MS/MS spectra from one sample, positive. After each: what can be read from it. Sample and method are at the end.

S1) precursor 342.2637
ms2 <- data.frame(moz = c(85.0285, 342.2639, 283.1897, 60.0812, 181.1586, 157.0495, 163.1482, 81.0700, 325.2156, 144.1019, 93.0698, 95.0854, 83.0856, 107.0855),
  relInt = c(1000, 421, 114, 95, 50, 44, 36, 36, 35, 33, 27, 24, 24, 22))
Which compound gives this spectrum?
Fragments are those of a acylcarnitine. Mass fits CAR 12:1, C19H35NO4, as [M+H]+. Observed at 3.5 min.
Assigned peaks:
  m/z 342.2639 C19H36NO4+ precursor
  m/z 283.1897 C16H27O4+ (C3H9N lost)
  m/z 181.1586 C12H21O+
  m/z 157.0495 C7H9O4+
  m/z 85.0285 C4H5O2+
  m/z 60.0812 C3H10N+

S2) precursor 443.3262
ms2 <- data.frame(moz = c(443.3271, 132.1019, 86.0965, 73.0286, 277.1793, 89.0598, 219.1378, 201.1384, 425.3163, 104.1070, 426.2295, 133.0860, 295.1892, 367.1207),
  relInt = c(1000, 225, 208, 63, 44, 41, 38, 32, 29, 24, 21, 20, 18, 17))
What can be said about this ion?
Ion C27H43N2O3+; neutral C27H42N2O3, RDBE 8; structure open. Observed at 3.5 min.
Assigned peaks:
  m/z 443.3271 C27H43N2O3+ precursor
  m/z 425.3163 C27H41N2O2+ (H2O lost)
  m/z 277.1793 C17H25O3+
  m/z 219.1378 C14H19O2+
  m/z 201.1384 C13H17N2+
  m/z 132.1019 C6H14NO2+
  m/z 104.1070 C5H14NO+
  m/z 86.0965 C5H12N+
  m/z 73.0286 C3H5O2+

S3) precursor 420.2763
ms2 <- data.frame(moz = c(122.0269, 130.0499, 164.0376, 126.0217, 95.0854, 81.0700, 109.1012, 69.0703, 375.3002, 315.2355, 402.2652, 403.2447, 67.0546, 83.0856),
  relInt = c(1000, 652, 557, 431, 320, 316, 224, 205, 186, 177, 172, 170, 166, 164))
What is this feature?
Ion C21H42NO5S+, likely [M+H]+ of C21H41NO5S; structure open. Class: Carboxylic acids and derivatives. Confidence 0.91. Observed at 3.6 min.
Assigned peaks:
  m/z 402.2652 C21H40NO4S+ (H2O lost)
  m/z 315.2355 C18H35O2S+
  m/z 164.0376 C5H10NO3S+
  m/z 130.0499 C5H8NO3+
  m/z 126.0217 C2H8NO3S+
  m/z 122.0269 C3H8NO2S+
  m/z 109.1012 C8H13+
  m/z 95.0854 C7H11+
  m/z 83.0856 C6H11+
  m/z 81.0700 C6H9+
  m/z 69.0703 C5H9+
  m/z 67.0546 C5H7+

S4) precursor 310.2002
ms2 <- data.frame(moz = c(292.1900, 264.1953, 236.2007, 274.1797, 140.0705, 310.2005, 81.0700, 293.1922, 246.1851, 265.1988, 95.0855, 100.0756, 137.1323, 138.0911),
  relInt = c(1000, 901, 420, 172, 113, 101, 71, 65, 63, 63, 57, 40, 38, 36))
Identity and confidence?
Composition C17H28NO4+; not identified further. Confidence 0.99. Observed at 3.6 min.
Assigned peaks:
  m/z 310.2005 C17H28NO4+ precursor
  m/z 292.1900 C17H26NO3+ (H2O lost)
  m/z 274.1797 C17H24NO2+ (2 H2O lost)
  m/z 264.1953 C16H26NO2+ (CH2O2 lost)
  m/z 246.1851 C16H24NO+ (CH2O2 + H2O lost)
  m/z 236.2007 C15H26NO+ (C2H2O3 lost)
  m/z 140.0705 C7H10NO2+
  m/z 95.0855 C7H11+
  m/z 81.0700 C6H9+

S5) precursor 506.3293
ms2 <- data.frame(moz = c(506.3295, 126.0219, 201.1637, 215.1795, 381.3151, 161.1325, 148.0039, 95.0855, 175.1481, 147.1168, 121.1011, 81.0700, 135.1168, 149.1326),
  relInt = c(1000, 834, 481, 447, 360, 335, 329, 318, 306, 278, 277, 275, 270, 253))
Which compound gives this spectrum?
Composition C29H48NO4S+; not identified further. Class: Steroids and steroid derivatives. Confidence 0.98. Observed at 3.6 min.
Assigned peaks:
  m/z 506.3295 C29H48NO4S+ precursor
  m/z 381.3151 C27H41O+
  m/z 215.1795 C16H23+
  m/z 201.1637 C15H21+
  m/z 175.1481 C13H19+
  m/z 161.1325 C12H17+
  m/z 149.1326 C11H17+
  m/z 147.1168 C11H15+
  m/z 135.1168 C10H15+
  m/z 126.0219 C2H8NO3S+
  m/z 121.1011 C9H13+
  m/z 95.0855 C7H11+
  m/z 81.0700 C6H9+

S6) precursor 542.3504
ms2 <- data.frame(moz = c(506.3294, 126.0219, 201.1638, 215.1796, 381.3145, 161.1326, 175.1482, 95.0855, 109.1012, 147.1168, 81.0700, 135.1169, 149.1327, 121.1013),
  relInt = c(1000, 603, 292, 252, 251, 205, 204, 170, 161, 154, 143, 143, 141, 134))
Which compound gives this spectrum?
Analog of Tauro-Obeticholic acid (CCC1C(O)C2C3CCC(C(C)CCC(=O)NCCS(=O)(=O)O)C3(C)CCC2C2(C)CCC(O)CC12); mass difference +14.0157, +CH2. (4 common, 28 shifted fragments) Likely C29H51NO6S, observed as [M+H]+. Most simply one more CH2 (methylated form or homolog), position undetermined. The scaffold is a hypothesis. Observed at 3.6 min.
Assigned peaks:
  m/z 506.3294 C29H48NO4S+ (2 H2O lost)
  m/z 381.3145 C27H41O+
  m/z 215.1796 C16H23+
  m/z 201.1638 C15H21+
  m/z 175.1482 C13H19+
  m/z 161.1326 C12H17+
  m/z 149.1327 C11H17+
  m/z 147.1168 C11H15+
  m/z 135.1169 C10H15+
  m/z 126.0219 C2H8NO3S+
  m/z 121.1013 C9H13+
  m/z 109.1012 C8H13+
  m/z 95.0855 C7H11+
  m/z 81.0700 C6H9+

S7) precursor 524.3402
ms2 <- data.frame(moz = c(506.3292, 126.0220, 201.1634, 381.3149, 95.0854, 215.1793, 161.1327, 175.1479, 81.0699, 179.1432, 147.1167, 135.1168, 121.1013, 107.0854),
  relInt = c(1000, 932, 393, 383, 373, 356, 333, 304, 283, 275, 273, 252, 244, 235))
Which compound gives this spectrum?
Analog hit: (((7a,12b)-7,12-dihydroxy-24-oxocholan-24-yl)amino)ethanesulfonic acid | CC(CCC(=O)NCCS(=O)(=O)O)C1CCC2C3C(O)CC4CCCCC4(C)C3CC(O)C12C | [M+H-H2O]+ | delta +42.0470 | +C3H6. (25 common, 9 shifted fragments) Ion formula C29H50NO5S+. The scaffold is a hypothesis. Observed at 3.6 min.
Assigned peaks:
  m/z 381.3149 C27H41O+
  m/z 215.1793 C16H23+
  m/z 201.1634 C15H21+
  m/z 175.1479 C13H19+
  m/z 161.1327 C12H17+
  m/z 147.1167 C11H15+
  m/z 135.1168 C10H15+
  m/z 126.0220 C2H8NO3S+
  m/z 121.1013 C9H13+
  m/z 107.0854 C8H11+
  m/z 95.0854 C7H11+
  m/z 81.0699 C6H9+

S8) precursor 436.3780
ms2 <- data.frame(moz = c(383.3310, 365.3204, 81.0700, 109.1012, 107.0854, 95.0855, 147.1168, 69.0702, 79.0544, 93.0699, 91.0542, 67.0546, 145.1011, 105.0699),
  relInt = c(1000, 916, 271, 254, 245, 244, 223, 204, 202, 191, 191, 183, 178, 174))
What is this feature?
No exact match. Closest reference: a known compound, CCC1C(O)C2C(CC(O)C3(C)C(C(C)CC(C)C(=O)O)CCC23)C2(C)CCC(O)CC12 ([M+NH4]+ 468.3684), shifted by -31.9898 (-O2). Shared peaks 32, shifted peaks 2. Formula C27H46O3, [M+NH4]+. Reads as two oxygens fewer. The scaffold is a hypothesis. Observed at 3.6 min.
Assigned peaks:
  m/z 383.3310 C27H43O+ (2 H2O + NH3 lost)
  m/z 365.3204 C27H41+ (H9NO3 lost)
  m/z 147.1168 C11H15+
  m/z 145.1011 C11H13+
  m/z 109.1012 C8H13+
  m/z 107.0854 C8H11+
  m/z 105.0699 C8H9+
  m/z 95.0855 C7H11+
  m/z 93.0699 C7H9+
  m/z 91.0542 C7H7+
  m/z 81.0700 C6H9+
  m/z 79.0544 C6H7+
  m/z 69.0702 C5H9+
  m/z 67.0546 C5H7+

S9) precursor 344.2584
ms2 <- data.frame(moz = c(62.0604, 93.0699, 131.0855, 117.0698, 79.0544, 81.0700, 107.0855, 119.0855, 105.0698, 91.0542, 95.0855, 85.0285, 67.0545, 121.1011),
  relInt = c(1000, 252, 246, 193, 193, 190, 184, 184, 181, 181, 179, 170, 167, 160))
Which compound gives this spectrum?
Fragments are those of a N-acylethanolamine. Mass fits NAE 20:6, C22H33NO2, as [M+H]+. Observed at 3.7 min.
Assigned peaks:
  m/z 131.0855 C10H11+
  m/z 121.1011 C9H13+
  m/z 119.0855 C9H11+
  m/z 117.0698 C9H9+
  m/z 107.0855 C8H11+
  m/z 105.0698 C8H9+
  m/z 95.0855 C7H11+
  m/z 93.0699 C7H9+
  m/z 91.0542 C7H7+
  m/z 85.0285 C4H5O2+
  m/z 81.0700 C6H9+
  m/z 79.0544 C6H7+
  m/z 67.0545 C5H7+
  m/z 62.0604 C2H8NO+

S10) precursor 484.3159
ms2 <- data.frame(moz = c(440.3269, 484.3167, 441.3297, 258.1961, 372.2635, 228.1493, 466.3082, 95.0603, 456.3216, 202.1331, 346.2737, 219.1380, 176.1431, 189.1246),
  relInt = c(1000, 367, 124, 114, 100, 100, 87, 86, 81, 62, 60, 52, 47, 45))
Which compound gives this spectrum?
Composition C28H42N3O4+; not identified further. Confidence 1.00. Observed at 3.7 min.
Assigned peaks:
  m/z 484.3167 C28H42N3O4+ precursor
  m/z 466.3082 C28H40N3O3+ (H2O lost)
  m/z 456.3216 C27H42N3O3+ (CO lost)
  m/z 440.3269 C27H42N3O2+ (CO2 lost)
  m/z 372.2635 C22H34N3O2+
  m/z 346.2737 C22H36NO2+
  m/z 258.1961 C16H24N3+
  m/z 228.1493 C14H18N3+
  m/z 219.1380 C14H19O2+
  m/z 202.1331 C12H16N3+
  m/z 176.1431 C12H18N+
  m/z 95.0603 C5H7N2+

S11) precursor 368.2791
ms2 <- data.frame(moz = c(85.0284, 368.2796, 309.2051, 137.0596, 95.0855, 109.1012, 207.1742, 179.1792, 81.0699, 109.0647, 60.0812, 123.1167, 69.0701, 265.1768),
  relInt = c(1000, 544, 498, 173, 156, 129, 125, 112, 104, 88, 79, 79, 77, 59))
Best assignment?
Fragments are those of a acylcarnitine. Mass fits CAR 14:2, C21H37NO4, as [M+H]+. Observed at 3.7 min.
Assigned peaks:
  m/z 368.2796 C21H38NO4+ precursor
  m/z 309.2051 C18H29O4+ (C3H9N lost)
  m/z 207.1742 C14H23O+
  m/z 179.1792 C13H23+
  m/z 137.0596 C8H9O2+
  m/z 123.1167 C9H15+
  m/z 109.1012 C8H13+
  m/z 109.0647 C7H9O+
  m/z 95.0855 C7H11+
  m/z 85.0284 C4H5O2+
  m/z 81.0699 C6H9+
  m/z 69.0701 C5H9+
  m/z 60.0812 C3H10N+

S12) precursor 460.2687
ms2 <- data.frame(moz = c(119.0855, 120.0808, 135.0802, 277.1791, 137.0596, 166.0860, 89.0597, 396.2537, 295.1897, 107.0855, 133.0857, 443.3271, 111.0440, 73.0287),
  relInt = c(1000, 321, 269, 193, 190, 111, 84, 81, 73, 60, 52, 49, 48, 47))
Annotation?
Best ion formula, uncertain: C26H38NO6+. Confidence 0.54. Observed at 3.7 min.
Assigned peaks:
  m/z 396.2537 C25H34NO3+ (CH2O2 + H2O lost)
  m/z 295.1897 C17H27O4+
  m/z 277.1791 C17H25O3+
  m/z 166.0860 C9H12NO2+
  m/z 137.0596 C8H9O2+
  m/z 135.0802 C9H11O+
  m/z 120.0808 C8H10N+
  m/z 119.0855 C9H11+
  m/z 111.0440 C6H7O2+
  m/z 107.0855 C8H11+
  m/z 73.0287 C3H5O2+

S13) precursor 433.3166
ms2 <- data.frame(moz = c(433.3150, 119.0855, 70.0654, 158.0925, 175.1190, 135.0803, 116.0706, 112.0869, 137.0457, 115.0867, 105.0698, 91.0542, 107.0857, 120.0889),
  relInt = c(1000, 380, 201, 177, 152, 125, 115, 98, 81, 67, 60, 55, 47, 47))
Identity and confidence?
Ion C24H41N4O3+, likely [M+H]+ of C24H40N4O3; structure open. Class: Carboxylic acids and derivatives. Confidence 0.90. Observed at 3.7 min.
Assigned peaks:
  m/z 433.3150 C24H41N4O3+ precursor
  m/z 175.1190 C6H15N4O2+
  m/z 158.0925 C6H12N3O2+
  m/z 137.0457 C5H5N4O+
  m/z 135.0803 C9H11O+
  m/z 119.0855 C9H11+
  m/z 116.0706 C5H10NO2+
  m/z 115.0867 C5H11N2O+
  m/z 112.0869 C5H10N3+
  m/z 107.0857 C8H11+
  m/z 105.0698 C8H9+
  m/z 91.0542 C7H7+
  m/z 70.0654 C4H8N+

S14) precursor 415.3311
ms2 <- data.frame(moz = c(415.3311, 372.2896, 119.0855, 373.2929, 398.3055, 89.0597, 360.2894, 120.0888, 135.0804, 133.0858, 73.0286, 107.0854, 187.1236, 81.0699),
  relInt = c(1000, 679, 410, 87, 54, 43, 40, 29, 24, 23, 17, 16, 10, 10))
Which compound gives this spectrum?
Best ion formula, uncertain: C26H43N2O2+. Confidence 0.87. Observed at 3.7 min.
Assigned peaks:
  m/z 415.3311 C26H43N2O2+ precursor
  m/z 398.3055 C26H40NO2+ (NH3 lost)
  m/z 372.2896 C24H38NO2+ (C2H5N lost)
  m/z 360.2894 C23H38NO2+ (C3H5N lost)
  m/z 119.0855 C9H11+
Candidates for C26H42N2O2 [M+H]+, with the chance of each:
  CC12CCC3C(CCC4CC(O)CCC43C)C1CCC2C=CC=CC=NOCCN, p=9%
  CC(CCC(=O)O)C1CCC2C3CC=C4N5CCCNC5CCC4(C)C3CCC12C (in silico), p=3%
  not listed, p=88%

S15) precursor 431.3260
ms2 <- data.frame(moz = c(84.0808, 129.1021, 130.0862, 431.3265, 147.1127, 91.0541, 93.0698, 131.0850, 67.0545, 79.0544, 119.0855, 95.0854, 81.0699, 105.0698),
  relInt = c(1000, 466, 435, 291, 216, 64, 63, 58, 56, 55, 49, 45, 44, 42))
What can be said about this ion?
FA 20:5 amide of lysine, C26H42N2O3, [M+H]+ (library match). (N-acyl amide). Observed at 3.8 min.
Assigned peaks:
  m/z 431.3265 C26H43N2O3+ precursor
  m/z 147.1127 C6H15N2O2+
  m/z 131.0850 C10H11+
  m/z 130.0862 C6H12NO2+
  m/z 129.1021 C6H13N2O+
  m/z 119.0855 C9H11+
  m/z 105.0698 C8H9+
  m/z 95.0854 C7H11+
  m/z 93.0698 C7H9+
  m/z 91.0541 C7H7+
  m/z 84.0808 C5H10N+
  m/z 81.0699 C6H9+
  m/z 79.0544 C6H7+

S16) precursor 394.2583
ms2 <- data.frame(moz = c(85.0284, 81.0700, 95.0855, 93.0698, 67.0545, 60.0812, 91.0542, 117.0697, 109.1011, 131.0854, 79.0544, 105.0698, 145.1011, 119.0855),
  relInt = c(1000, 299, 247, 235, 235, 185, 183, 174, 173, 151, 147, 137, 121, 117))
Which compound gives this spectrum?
Level 3: CAR 15:4;O | C22H35NO5 | [M+H]+. Observed at 3.8 min.
Assigned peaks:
  m/z 145.1011 C11H13+
  m/z 131.0854 C10H11+
  m/z 119.0855 C9H11+
  m/z 117.0697 C9H9+
  m/z 109.1011 C8H13+
  m/z 105.0698 C8H9+
  m/z 95.0855 C7H11+
  m/z 93.0698 C7H9+
  m/z 91.0542 C7H7+
  m/z 85.0284 C4H5O2+
  m/z 81.0700 C6H9+
  m/z 79.0544 C6H7+
  m/z 67.0545 C5H7+
  m/z 60.0812 C3H10N+

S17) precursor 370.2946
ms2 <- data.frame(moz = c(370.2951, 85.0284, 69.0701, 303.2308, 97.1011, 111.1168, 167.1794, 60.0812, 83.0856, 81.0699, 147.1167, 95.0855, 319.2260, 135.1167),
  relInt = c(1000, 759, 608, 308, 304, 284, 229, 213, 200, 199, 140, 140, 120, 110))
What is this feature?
Lipid: CAR 14:1 (C21H39NO4, [M+H]+). Observed at 3.8 min.
Assigned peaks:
  m/z 370.2951 C21H40NO4+ precursor
  m/z 303.2308 C20H31O2+ (CH9NO2 lost)
  m/z 167.1794 C12H23+
  m/z 147.1167 C11H15+
  m/z 135.1167 C10H15+
  m/z 111.1168 C8H15+
  m/z 97.1011 C7H13+
  m/z 95.0855 C7H11+
  m/z 85.0284 C4H5O2+
  m/z 83.0856 C6H11+
  m/z 81.0699 C6H9+
  m/z 69.0701 C5H9+
  m/z 60.0812 C3H10N+

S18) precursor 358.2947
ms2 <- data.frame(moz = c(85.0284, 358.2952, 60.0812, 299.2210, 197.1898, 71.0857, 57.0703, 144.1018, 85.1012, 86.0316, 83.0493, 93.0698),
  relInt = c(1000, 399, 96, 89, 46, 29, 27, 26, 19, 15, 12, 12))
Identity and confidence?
Fragments are those of a acylcarnitine. Mass fits CAR 13:0, C20H39NO4, as [M+H]+. Observed at 3.8 min.
Assigned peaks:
  m/z 358.2952 C20H40NO4+ precursor
  m/z 299.2210 C17H31O4+ (C3H9N lost)
  m/z 197.1898 C13H25O+
  m/z 85.0284 C4H5O2+
  m/z 60.0812 C3H10N+

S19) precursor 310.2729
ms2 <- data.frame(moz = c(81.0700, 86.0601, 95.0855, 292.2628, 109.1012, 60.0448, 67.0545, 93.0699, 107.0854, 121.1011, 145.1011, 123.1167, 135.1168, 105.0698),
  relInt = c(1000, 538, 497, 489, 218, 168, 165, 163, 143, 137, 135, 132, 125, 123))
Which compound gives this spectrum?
Composition C19H36NO2+; not identified further. May be an in-source fragment. Confidence 1.00. Observed at 3.9 min.
Assigned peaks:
  m/z 292.2628 C19H34NO+ (H2O lost)
  m/z 145.1011 C11H13+
  m/z 135.1168 C10H15+
  m/z 123.1167 C9H15+
  m/z 121.1011 C9H13+
  m/z 109.1012 C8H13+
  m/z 107.0854 C8H11+
  m/z 105.0698 C8H9+
  m/z 95.0855 C7H11+
  m/z 93.0699 C7H9+
  m/z 86.0601 C4H8NO+
  m/z 81.0700 C6H9+
  m/z 67.0545 C5H7+
  m/z 60.0448 C2H6NO+

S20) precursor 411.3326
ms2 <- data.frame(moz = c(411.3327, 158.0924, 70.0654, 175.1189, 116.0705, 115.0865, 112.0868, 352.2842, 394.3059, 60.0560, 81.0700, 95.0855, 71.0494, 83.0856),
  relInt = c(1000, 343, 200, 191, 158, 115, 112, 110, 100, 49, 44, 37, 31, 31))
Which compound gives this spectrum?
C22H42N4O3, seen as [M+H]+: FA 16:1 amide of arginine. Observed at 3.9 min.
Assigned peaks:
  m/z 411.3327 C22H43N4O3+ precursor
  m/z 352.2842 C21H38NO3+ (CH5N3 lost)
  m/z 175.1189 C6H15N4O2+
  m/z 158.0924 C6H12N3O2+
  m/z 116.0705 C5H10NO2+
  m/z 115.0865 C5H11N2O+
  m/z 112.0868 C5H10N3+
  m/z 95.0855 C7H11+
  m/z 83.0856 C6H11+
  m/z 81.0700 C6H9+
  m/z 71.0494 C4H7O+
  m/z 70.0654 C4H8N+

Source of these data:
Source given for the study: environmental samples
Instrument: Q Exactive
Preparation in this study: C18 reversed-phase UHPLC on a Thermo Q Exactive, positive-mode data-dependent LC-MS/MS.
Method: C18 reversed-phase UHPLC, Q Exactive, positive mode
Data set: EMP 500 Metabolomics
Repository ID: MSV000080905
